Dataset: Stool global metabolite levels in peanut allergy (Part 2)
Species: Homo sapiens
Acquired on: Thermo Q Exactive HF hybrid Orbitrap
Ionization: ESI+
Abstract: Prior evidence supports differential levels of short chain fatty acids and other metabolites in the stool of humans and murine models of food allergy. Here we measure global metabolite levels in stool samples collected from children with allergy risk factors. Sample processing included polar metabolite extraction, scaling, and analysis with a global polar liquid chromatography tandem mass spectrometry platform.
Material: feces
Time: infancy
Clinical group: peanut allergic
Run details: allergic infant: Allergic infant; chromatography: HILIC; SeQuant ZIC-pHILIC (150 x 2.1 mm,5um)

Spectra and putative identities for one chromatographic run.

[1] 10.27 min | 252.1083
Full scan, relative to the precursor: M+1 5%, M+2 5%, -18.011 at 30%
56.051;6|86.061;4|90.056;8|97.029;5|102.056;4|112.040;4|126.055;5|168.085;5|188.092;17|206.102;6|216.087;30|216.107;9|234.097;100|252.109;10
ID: Ion C9H18NO7+, likely [M+H]+ of C9H17NO7; structure open. Class: Carboxylic acids and derivatives. Confidence 0.97.
Ranked candidates for C9H17NO7 [M+H]+: N-(1-Deoxy-1-fructosyl)alanine, CC(NCC1(O)OC(CO)C(O)C1O)C(=O)O: 21%; N-(1-deoxy-fructopyranos-1-yl)-alanine betaine, CC(NCC1(O)OCC(O)C(O)C1O)C(=O)O: 16%; CC(NC(C=O)C(O)C(O)C(O)CO)C(=O)O: 14%; CC(NCC(=O)C(O)C(O)C(O)CO)C(=O)O: 4%; something else: 45%
Peak formulas, by exact mass: 252.109: precursor; 234.097: C9H16NO6+ (loss of H2O); 216.087: C9H14NO5+ (loss of 2 H2O); 206.102: C8H16NO5+ (loss of CH2O2); 188.092: C8H14NO4+ (loss of CH2O2 + H2O); 126.055: C6H8NO2+; 112.040: C5H6NO2+; 102.056: C4H8NO2+; 97.029: C5H5O2+; 90.056: C3H8NO2+; 56.051: C3H6N+

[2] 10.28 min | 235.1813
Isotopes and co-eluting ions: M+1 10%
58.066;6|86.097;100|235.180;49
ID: Ion C14H23N2O+, likely [M+H]+ of C14H22N2O; structure open. Confidence 0.99.
Peak formulas, by exact mass: 235.180: precursor; 86.097: C5H12N+; 58.066: C3H8N+

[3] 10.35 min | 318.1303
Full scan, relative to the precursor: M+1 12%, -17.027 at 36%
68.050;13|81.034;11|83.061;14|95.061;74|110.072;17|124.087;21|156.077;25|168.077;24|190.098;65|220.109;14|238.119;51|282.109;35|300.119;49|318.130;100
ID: Ion C12H20N3O7+, likely [M+H]+ of C12H19N3O7; structure open. Confidence 0.97.
Ranked candidates for C12H19N3O7 [M+H]+: <small>D</small>-Fructose-<small>L</small>-histidine, O=C(O)C(Cc1cnc[nH]1)NCC(=O)C(O)C(O)C(O)CO: 20%; N-(1-Deoxy-1-fructosyl)histidine, O=C(O)C(Cc1c[nH]cn1)NCC1(O)OC(CO)C(O)C1O: 12%; O=C(O)C(Cc1cnc[nH]1)NCC1(O)OCC(O)C(O)C1O: 5%; something else: 63%
Peak formulas, by exact mass: 318.130: precursor; 300.119: C12H18N3O6+ (loss of H2O); 282.109: C12H16N3O5+ (loss of 2 H2O); 238.119: C11H16N3O3+ (loss of CH4O4); 220.109: C11H14N3O2+ (loss of CH6O5); 190.098: C10H12N3O+; 168.077: C7H10N3O2+; 156.077: C6H10N3O2+; 124.087: C6H10N3+; 110.072: C5H8N3+; 95.061: C5H7N2+; 83.061: C4H7N2+; 81.034: C5H5O+; 68.050: C4H6N+

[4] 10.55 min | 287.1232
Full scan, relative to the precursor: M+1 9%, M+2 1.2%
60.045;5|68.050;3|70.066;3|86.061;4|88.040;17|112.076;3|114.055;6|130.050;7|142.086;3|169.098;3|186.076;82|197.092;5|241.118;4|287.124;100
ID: The ion is C12H19N2O6+. Class: Carboxylic acids and derivatives. Confidence 1.00.
Peak formulas, by exact mass: 287.124: precursor; 241.118: C11H17N2O4+ (loss of CH2O2); 197.092: C9H13N2O3+ (loss of C3H6O3); 186.076: C8H12NO4+; 130.050: C5H8NO3+; 114.055: C5H8NO2+; 88.040: C3H6NO2+; 86.061: C4H8NO+; 68.050: C4H6N+; 60.045: C2H6NO+

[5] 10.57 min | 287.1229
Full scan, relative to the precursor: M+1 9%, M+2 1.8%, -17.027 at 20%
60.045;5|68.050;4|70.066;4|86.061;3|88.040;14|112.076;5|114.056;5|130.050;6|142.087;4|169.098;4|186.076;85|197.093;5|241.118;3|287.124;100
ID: The ion is C12H19N2O6+. Class: Carboxylic acids and derivatives. Confidence 1.00.
Peak formulas, by exact mass: 287.124: precursor; 197.093: C9H13N2O3+ (loss of C3H6O3); 186.076: C8H12NO4+; 169.098: C8H13N2O2+; 142.087: C7H12NO2+; 130.050: C5H8NO3+; 114.056: C5H8NO2+; 112.076: C6H10NO+; 88.040: C3H6NO2+; 70.066: C4H8N+; 68.050: C4H6N+; 60.045: C2H6NO+

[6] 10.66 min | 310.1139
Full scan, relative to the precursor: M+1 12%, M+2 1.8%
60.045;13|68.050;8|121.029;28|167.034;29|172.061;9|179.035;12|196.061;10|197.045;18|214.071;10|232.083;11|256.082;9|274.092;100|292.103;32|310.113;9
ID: Neutral formula C11H19NO9 ([M+H]+); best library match N-acetylneuraminate, SMILES CC(O)=NC1C(O)CC(O)(C(=O)O)OC1C(O)C(O)CO. The isomer Aceneuramic acid (CC(=O)NC(C(O)CC(=O)C(=O)O)C(O)C(O)C(O)CO) fits about as well.
Peak formulas, by exact mass: 310.113: precursor; 292.103: C11H18NO8+ (loss of H2O); 274.092: C11H16NO7+ (loss of 2 H2O); 256.082: C11H14NO6+ (loss of 3 H2O); 232.083: C9H14NO6+ (loss of C2H6O3); 214.071: C9H12NO5+ (loss of C2H8O4); 197.045: C9H9O5+; 196.061: C9H10NO4+; 179.035: C9H7O4+; 172.061: C7H10NO4+; 167.034: C8H7O4+; 121.029: C7H5O2+; 68.050: C4H6N+; 60.045: C2H6NO+

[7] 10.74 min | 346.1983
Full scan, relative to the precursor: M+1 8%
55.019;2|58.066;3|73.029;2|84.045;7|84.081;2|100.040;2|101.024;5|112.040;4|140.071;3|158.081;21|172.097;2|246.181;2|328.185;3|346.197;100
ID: Ion C15H28N3O6+, likely [M+H]+ of C15H27N3O6; structure open. Confidence 0.95.
Ranked candidates for C15H27N3O6 [M+H]+: O=C(O)CCC(=O)NCCCCNCCCNC(=O)CCC(=O)O (in silico): 22%; something else: 78%
Peak formulas, by exact mass: 346.197: precursor; 328.185: C15H26N3O5+ (loss of H2O); 246.181: C11H24N3O3+; 172.097: C8H14NO3+; 158.081: C7H12NO3+; 140.071: C7H10NO2+; 112.040: C5H6NO2+; 101.024: C4H5O3+; 100.040: C4H6NO2+; 84.081: C5H10N+; 84.045: C4H6NO+; 73.029: C3H5O2+; 58.066: C3H8N+; 55.019: C3H3O+

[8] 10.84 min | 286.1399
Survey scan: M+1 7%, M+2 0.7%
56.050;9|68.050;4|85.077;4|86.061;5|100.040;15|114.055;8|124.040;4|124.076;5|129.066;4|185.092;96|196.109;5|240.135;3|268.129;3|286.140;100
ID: The ion is C12H20N3O5+. Class: Carboxylic acids and derivatives. Confidence 0.99.
Ranked candidates for C12H21N3O6 [M+H-H2O]+: Nicotianamine, NC(CCNC(CCN1CCC1C(=O)O)C(=O)O)C(=O)O: 30%; something else: 70%
Peak formulas, by exact mass: 286.140: precursor; 196.109: C9H14N3O2+ (loss of C3H6O3); 185.092: C8H13N2O3+; 129.066: C5H9N2O2+; 124.076: C7H10NO+; 124.040: C6H6NO2+; 114.055: C5H8NO2+; 100.040: C4H6NO2+; 86.061: C4H8NO+; 85.077: C4H9N2+; 68.050: C4H6N+; 56.050: C3H6N+

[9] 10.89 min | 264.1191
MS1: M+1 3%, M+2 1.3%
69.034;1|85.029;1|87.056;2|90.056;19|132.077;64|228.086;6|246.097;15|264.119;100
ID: Ion C9H18N3O6+, likely [M+H]+ of C9H17N3O6; structure open. Class: Carboxylic acids and derivatives. Confidence 0.90.
Ranked candidates for C9H17N3O6 [M+H]+: Creatine riboside, CN(CC(=O)O)C(N)=NC1OC(CO)C(O)C1O: 31%; CN(CC(=O)OC1OCC(O)C(O)C1O)C(=N)N (in silico): 3%; something else: 66%
Peak formulas, by exact mass: 264.119: precursor; 132.077: C4H10N3O2+; 90.056: C3H8NO2+

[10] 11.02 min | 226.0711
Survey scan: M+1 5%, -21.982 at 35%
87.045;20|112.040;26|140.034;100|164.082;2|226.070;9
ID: Ion C10H12NO5+, likely [M+H]+ of C10H11NO5; structure open. Confidence 0.98.
Ranked candidates for C10H11NO5 [M+H]+: O=C(O)CCCOC(=O)c1cccnc1O (in silico): 14%; something else: 86%
Peak formulas, by exact mass: 226.070: precursor; 140.034: C6H6NO3+ (loss of C4H6O2); 112.040: C5H6NO2+; 87.045: C4H7O2+

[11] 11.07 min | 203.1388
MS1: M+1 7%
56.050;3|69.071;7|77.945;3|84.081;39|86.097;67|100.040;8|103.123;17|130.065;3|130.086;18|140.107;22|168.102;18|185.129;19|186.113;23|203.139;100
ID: Ion C9H19N2O3+, likely [M+H]+ of C9H18N2O3; structure open. Class: Fatty Acyls. Confidence 0.96.
Ranked candidates for C9H18N2O3 [M+H]+: 4-(5-aminopentylamino)-4-oxobutanoic acid, NCCCCCNC(=O)CCC(=O)O (in silico): 23%; something else: 77%
Peak formulas, by exact mass: 203.139: precursor; 186.113: C9H16NO3+ (loss of NH3); 185.129: C9H17N2O2+ (loss of H2O); 168.102: C9H14NO2+ (loss of H2O + NH3); 140.107: C8H14NO+ (loss of CH5NO2); 130.086: C6H12NO2+ (loss of C3H7NO); 103.123: C5H15N2+; 100.040: C4H6NO2+; 86.097: C5H12N+; 84.081: C5H10N+; 69.071: C5H9+; 56.050: C3H6N+

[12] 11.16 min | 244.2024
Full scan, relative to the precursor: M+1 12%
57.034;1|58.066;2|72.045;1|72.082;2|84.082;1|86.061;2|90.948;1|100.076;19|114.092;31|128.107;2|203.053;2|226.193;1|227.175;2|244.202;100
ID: The ion is C12H26N3O2+. Confidence 1.00.
Peak formulas, by exact mass: 244.202: precursor; 227.175: C12H23N2O2+ (loss of NH3); 128.107: C7H14NO+; 114.092: C6H12NO+; 100.076: C5H10NO+; 86.061: C4H8NO+; 84.082: C5H10N+; 72.082: C4H10N+; 58.066: C3H8N+

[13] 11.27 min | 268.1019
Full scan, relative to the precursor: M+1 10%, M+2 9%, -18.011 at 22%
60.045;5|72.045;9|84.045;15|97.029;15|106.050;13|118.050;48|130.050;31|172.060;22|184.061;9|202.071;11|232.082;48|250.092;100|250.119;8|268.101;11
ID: Ion C9H18NO8+, likely [M+H]+ of C9H17NO8; structure open. Confidence 0.97.
Ranked candidates for C9H17NO8 [M+H]+: N-(1-Deoxy-1-fructosyl)serine, O=C(O)C(CO)NCC1(O)OC(CO)C(O)C1O: 11%; something else: 89%
Peak formulas, by exact mass: 268.101: precursor; 250.092: C9H16NO7+ (loss of H2O); 232.082: C9H14NO6+ (loss of 2 H2O); 202.071: C8H12NO5+ (loss of CH6O3); 184.061: C8H10NO4+ (loss of CH8O4); 172.060: C7H10NO4+ (loss of C2H8O4); 130.050: C5H8NO3+; 118.050: C4H8NO3+; 106.050: C3H8NO3+; 97.029: C5H5O2+; 84.045: C4H6NO+; 72.045: C3H6NO+; 60.045: C2H6NO+

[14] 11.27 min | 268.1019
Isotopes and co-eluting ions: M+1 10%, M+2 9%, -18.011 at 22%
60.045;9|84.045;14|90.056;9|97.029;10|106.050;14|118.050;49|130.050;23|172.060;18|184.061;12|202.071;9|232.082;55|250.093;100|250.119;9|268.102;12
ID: Ion C9H18NO8+, likely [M+H]+ of C9H17NO8; structure open. Confidence 0.97.
Ranked candidates for C9H17NO8 [M+H]+: N-(1-Deoxy-1-fructosyl)serine, O=C(O)C(CO)NCC1(O)OC(CO)C(O)C1O: 11%; something else: 89%
Peak formulas, by exact mass: 268.102: precursor; 250.093: C9H16NO7+ (loss of H2O); 232.082: C9H14NO6+ (loss of 2 H2O); 202.071: C8H12NO5+ (loss of CH6O3); 184.061: C8H10NO4+ (loss of CH8O4); 172.060: C7H10NO4+ (loss of C2H8O4); 130.050: C5H8NO3+; 118.050: C4H8NO3+; 106.050: C3H8NO3+; 97.029: C5H5O2+; 90.056: C3H8NO2+; 84.045: C4H6NO+; 60.045: C2H6NO+

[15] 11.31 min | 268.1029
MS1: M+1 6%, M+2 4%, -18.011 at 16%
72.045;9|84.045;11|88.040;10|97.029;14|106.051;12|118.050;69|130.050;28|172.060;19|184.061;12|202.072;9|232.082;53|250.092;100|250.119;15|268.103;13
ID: Ion C9H18NO8+, likely [M+H]+ of C9H17NO8; structure open. Confidence 0.97.
Ranked candidates for C9H17NO8 [M+H]+: N-(1-Deoxy-1-fructosyl)serine, O=C(O)C(CO)NCC1(O)OC(CO)C(O)C1O: 11%; something else: 89%
Peak formulas, by exact mass: 268.103: precursor; 250.092: C9H16NO7+ (loss of H2O); 232.082: C9H14NO6+ (loss of 2 H2O); 202.072: C8H12NO5+ (loss of CH6O3); 184.061: C8H10NO4+ (loss of CH8O4); 172.060: C7H10NO4+ (loss of C2H8O4); 130.050: C5H8NO3+; 118.050: C4H8NO3+; 106.051: C3H8NO3+; 97.029: C5H5O2+; 88.040: C3H6NO2+; 84.045: C4H6NO+; 72.045: C3H6NO+

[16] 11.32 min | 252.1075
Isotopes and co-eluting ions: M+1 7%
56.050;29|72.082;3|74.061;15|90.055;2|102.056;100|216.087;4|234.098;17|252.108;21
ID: Ion C9H18NO7+, likely [M+H]+ of C9H17NO7; structure open. Class: Carboxylic acids and derivatives. Confidence 0.98.
Peak formulas, by exact mass: 252.108: precursor; 234.098: C9H16NO6+ (loss of H2O); 102.056: C4H8NO2+; 74.061: C3H8NO+; 56.050: C3H6N+

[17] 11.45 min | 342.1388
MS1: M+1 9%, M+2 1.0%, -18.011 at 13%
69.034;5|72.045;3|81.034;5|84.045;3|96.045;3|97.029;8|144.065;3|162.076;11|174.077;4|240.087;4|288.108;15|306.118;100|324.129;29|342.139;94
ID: Ion C12H24NO10+, likely [M+H]+ of C12H23NO10; structure open. Confidence 0.97.
Ranked candidates for C12H23NO10 [M+H]+: 6-(alpha-glucosaminyl)-1D-myo-inositol, NC1C(OC2C(O)C(O)C(O)C(O)C2O)OC(CO)C(O)C1O: 7%; O=CC(NCC(=O)C(O)C(O)C(O)CO)C(O)C(O)C(O)CO (in silico): 5%; NC1C(OC(C(O)C=O)C(O)C(O)CO)OC(CO)C(O)C1O: 4%; O=C(CNC1C(O)OC(CO)C(O)C1O)C(O)C(O)C(O)CO: 3%; NC(C=O)C(O)C(OC1OC(CO)C(O)C(O)C1O)C(O)CO: 3%; something else: 78%
Peak formulas, by exact mass: 342.139: precursor; 324.129: C12H22NO9+ (loss of H2O); 306.118: C12H20NO8+ (loss of 2 H2O); 288.108: C12H18NO7+ (loss of 3 H2O); 174.077: C7H12NO4+; 162.076: C6H12NO4+; 97.029: C5H5O2+; 81.034: C5H5O+; 69.034: C4H5O+

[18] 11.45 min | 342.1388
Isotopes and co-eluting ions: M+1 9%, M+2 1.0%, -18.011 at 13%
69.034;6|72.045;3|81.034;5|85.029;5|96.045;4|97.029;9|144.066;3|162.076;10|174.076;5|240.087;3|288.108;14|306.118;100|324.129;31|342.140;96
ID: Ion C12H24NO10+, likely [M+H]+ of C12H23NO10; structure open. Confidence 0.96.
Peak formulas, by exact mass: 342.140: precursor; 324.129: C12H22NO9+ (loss of H2O); 306.118: C12H20NO8+ (loss of 2 H2O); 288.108: C12H18NO7+ (loss of 3 H2O); 174.076: C7H12NO4+; 162.076: C6H12NO4+; 97.029: C5H5O2+; 96.045: C5H6NO+; 85.029: C4H5O2+; 81.034: C5H5O+; 69.034: C4H5O+

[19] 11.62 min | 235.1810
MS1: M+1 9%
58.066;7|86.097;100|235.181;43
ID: Ion C14H23N2O+, likely [M+H]+ of C14H22N2O; structure open. Confidence 0.99.
Peak formulas, by exact mass: 235.181: precursor; 86.097: C5H12N+; 58.066: C3H8N+

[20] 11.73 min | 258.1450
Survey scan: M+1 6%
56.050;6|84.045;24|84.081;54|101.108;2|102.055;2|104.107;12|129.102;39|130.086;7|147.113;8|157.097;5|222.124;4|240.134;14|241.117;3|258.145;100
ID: The ion is C11H20N3O4+. Confidence 1.00.
Peak formulas, by exact mass: 258.145: precursor; 241.117: C11H17N2O4+ (loss of NH3); 240.134: C11H18N3O3+ (loss of H2O); 222.124: C11H16N3O2+ (loss of 2 H2O); 157.097: C7H13N2O2+; 147.113: C6H15N2O2+; 130.086: C6H12NO2+; 129.102: C6H13N2O+; 104.107: C5H14NO+; 102.055: C4H8NO2+; 101.108: C5H13N2+; 84.081: C5H10N+; 84.045: C4H6NO+; 56.050: C3H6N+

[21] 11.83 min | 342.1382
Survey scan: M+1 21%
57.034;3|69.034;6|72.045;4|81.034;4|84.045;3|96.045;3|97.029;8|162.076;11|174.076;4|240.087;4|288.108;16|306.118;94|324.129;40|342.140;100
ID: Ion C12H24NO10+, likely [M+H]+ of C12H23NO10; structure open. Confidence 0.97.
Ranked candidates for C12H23NO10 [M+H]+: 6-(alpha-glucosaminyl)-1D-myo-inositol, NC1C(OC2C(O)C(O)C(O)C(O)C2O)OC(CO)C(O)C1O: 7%; O=CC(NCC(=O)C(O)C(O)C(O)CO)C(O)C(O)C(O)CO (in silico): 5%; NC1C(OC(C(O)C=O)C(O)C(O)CO)OC(CO)C(O)C1O: 4%; O=C(CNC1C(O)OC(CO)C(O)C1O)C(O)C(O)C(O)CO: 3%; NC(C=O)C(O)C(OC1OC(CO)C(O)C(O)C1O)C(O)CO: 3%; something else: 78%
Peak formulas, by exact mass: 342.140: precursor; 324.129: C12H22NO9+ (loss of H2O); 306.118: C12H20NO8+ (loss of 2 H2O); 288.108: C12H18NO7+ (loss of 3 H2O); 240.087: C11H14NO5+; 174.076: C7H12NO4+; 162.076: C6H12NO4+; 97.029: C5H5O2+; 81.034: C5H5O+; 72.045: C3H6NO+; 69.034: C4H5O+

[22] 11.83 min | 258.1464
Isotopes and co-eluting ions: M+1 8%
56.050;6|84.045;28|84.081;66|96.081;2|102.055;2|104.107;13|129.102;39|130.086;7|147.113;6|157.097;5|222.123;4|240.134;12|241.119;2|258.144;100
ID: The ion is C11H20N3O4+. Confidence 1.00.
Peak formulas, by exact mass: 258.144: precursor; 240.134: C11H18N3O3+ (loss of H2O); 222.123: C11H16N3O2+ (loss of 2 H2O); 157.097: C7H13N2O2+; 147.113: C6H15N2O2+; 130.086: C6H12NO2+; 129.102: C6H13N2O+; 104.107: C5H14NO+; 84.081: C5H10N+; 84.045: C4H6NO+; 56.050: C3H6N+

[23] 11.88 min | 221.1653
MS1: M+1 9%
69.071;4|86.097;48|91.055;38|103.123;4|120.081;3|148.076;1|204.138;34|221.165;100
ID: Ion C13H21N2O+, likely [M+H]+ of C13H20N2O; structure open. Confidence 0.98.
Ranked candidates for C13H20N2O [M+H]+: N-(5-aminopentyl)-2-phenylacetamide, NCCCCCNC(=O)Cc1ccccc1 (in silico): 23%; something else: 77%
Peak formulas, by exact mass: 221.165: precursor; 204.138: C13H18NO+ (loss of NH3); 120.081: C8H10N+; 103.123: C5H15N2+; 91.055: C7H7+; 86.097: C5H12N+; 69.071: C5H9+

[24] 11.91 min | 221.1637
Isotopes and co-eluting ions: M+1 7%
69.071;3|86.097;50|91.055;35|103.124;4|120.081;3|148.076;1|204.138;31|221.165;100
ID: Ion C13H21N2O+, likely [M+H]+ of C13H20N2O; structure open. Confidence 0.99.
Ranked candidates for C13H20N2O [M+H]+: N-(5-aminopentyl)-2-phenylacetamide, NCCCCCNC(=O)Cc1ccccc1 (in silico): 23%; something else: 77%
Peak formulas, by exact mass: 221.165: precursor; 204.138: C13H18NO+ (loss of NH3); 120.081: C8H10N+; 103.124: C5H15N2+; 91.055: C7H7+; 86.097: C5H12N+; 69.071: C5H9+

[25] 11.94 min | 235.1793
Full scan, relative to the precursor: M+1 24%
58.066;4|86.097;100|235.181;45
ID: Ion C14H23N2O+, likely [M+H]+ of C14H22N2O; structure open. Confidence 0.99.
Peak formulas, by exact mass: 235.181: precursor; 86.097: C5H12N+; 58.066: C3H8N+

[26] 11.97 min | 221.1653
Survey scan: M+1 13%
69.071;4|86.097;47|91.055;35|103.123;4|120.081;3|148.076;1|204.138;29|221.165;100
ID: Ion C13H21N2O+, likely [M+H]+ of C13H20N2O; structure open. Class: Benzene and substituted derivatives. Confidence 0.99.
Ranked candidates for C13H20N2O [M+H]+: N-(5-aminopentyl)-2-phenylacetamide, NCCCCCNC(=O)Cc1ccccc1 (in silico): 23%; something else: 77%
Peak formulas, by exact mass: 221.165: precursor; 204.138: C13H18NO+ (loss of NH3); 120.081: C8H10N+; 103.123: C5H15N2+; 91.055: C7H7+; 86.097: C5H12N+; 69.071: C5H9+

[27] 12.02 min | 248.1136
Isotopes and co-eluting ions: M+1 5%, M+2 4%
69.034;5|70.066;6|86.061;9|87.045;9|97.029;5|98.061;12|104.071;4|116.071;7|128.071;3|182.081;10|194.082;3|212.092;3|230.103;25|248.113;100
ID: The ion is C10H18NO6+. Class: Carboxylic acids and derivatives. Confidence 1.00.
Peak formulas, by exact mass: 248.113: precursor; 230.103: C10H16NO5+ (loss of H2O); 212.092: C10H14NO4+ (loss of 2 H2O); 194.082: C10H12NO3+ (loss of 3 H2O); 182.081: C9H12NO3+ (loss of CH6O3); 128.071: C6H10NO2+; 116.071: C5H10NO2+; 104.071: C4H10NO2+; 98.061: C5H8NO+; 97.029: C5H5O2+; 87.045: C4H7O2+; 86.061: C4H8NO+; 70.066: C4H8N+; 69.034: C4H5O+

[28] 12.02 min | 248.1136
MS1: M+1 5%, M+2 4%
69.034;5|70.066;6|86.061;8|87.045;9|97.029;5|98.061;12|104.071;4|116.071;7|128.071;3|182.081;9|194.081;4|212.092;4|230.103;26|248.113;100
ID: The ion is C10H18NO6+. Confidence 1.00.
Peak formulas, by exact mass: 248.113: precursor; 230.103: C10H16NO5+ (loss of H2O); 212.092: C10H14NO4+ (loss of 2 H2O); 194.081: C10H12NO3+ (loss of 3 H2O); 182.081: C9H12NO3+ (loss of CH6O3); 128.071: C6H10NO2+; 116.071: C5H10NO2+; 104.071: C4H10NO2+; 98.061: C5H8NO+; 97.029: C5H5O2+; 87.045: C4H7O2+; 86.061: C4H8NO+; 70.066: C4H8N+; 69.034: C4H5O+

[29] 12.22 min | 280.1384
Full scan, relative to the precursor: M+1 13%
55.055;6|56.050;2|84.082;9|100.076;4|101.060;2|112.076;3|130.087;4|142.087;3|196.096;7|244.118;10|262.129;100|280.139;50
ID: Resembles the [M+H]+ spectrum of a known compound (CC(CO)NC(C=O)C(O)C(O)C(O)CO, m/z 238.1285); the precursor differs by +C2H2O. That gives C11H21NO7 ([M+H]+). The formula is firmer than the structure.
Peak formulas, by exact mass: 280.139: precursor; 262.129: C11H20NO6+ (loss of H2O); 244.118: C11H18NO5+ (loss of 2 H2O); 196.096: C10H14NO3+ (loss of CH8O4); 142.087: C7H12NO2+; 130.087: C6H12NO2+; 112.076: C6H10NO+; 100.076: C5H10NO+; 84.082: C5H10N+

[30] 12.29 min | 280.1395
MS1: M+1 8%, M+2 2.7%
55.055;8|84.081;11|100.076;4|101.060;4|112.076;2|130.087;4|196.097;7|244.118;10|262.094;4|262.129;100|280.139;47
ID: Ion C11H22NO7+, likely [M+H]+ of C11H21NO7; structure open. Confidence 0.93.
Ranked candidates for C11H21NO7 [M+H]+: CC(C)C(NCC(=O)C(O)C(O)C(O)CO)C(=O)O: 10%; N-(1-Deoxy-1-fructosyl)valine, CC(C)C(NCC1(O)OC(CO)C(O)C1O)C(=O)O: 8%; N-(1-deoxy-fructopyranos-1-yl)-valine betaine, CC(C)C(NCC1(O)OCC(O)C(O)C1O)C(=O)O: 8%; something else: 74%
Peak formulas, by exact mass: 280.139: precursor; 262.129: C11H20NO6+ (loss of H2O); 244.118: C11H18NO5+ (loss of 2 H2O); 196.097: C10H14NO3+ (loss of CH8O4); 101.060: C5H9O2+; 84.081: C5H10N+; 55.055: C4H7+
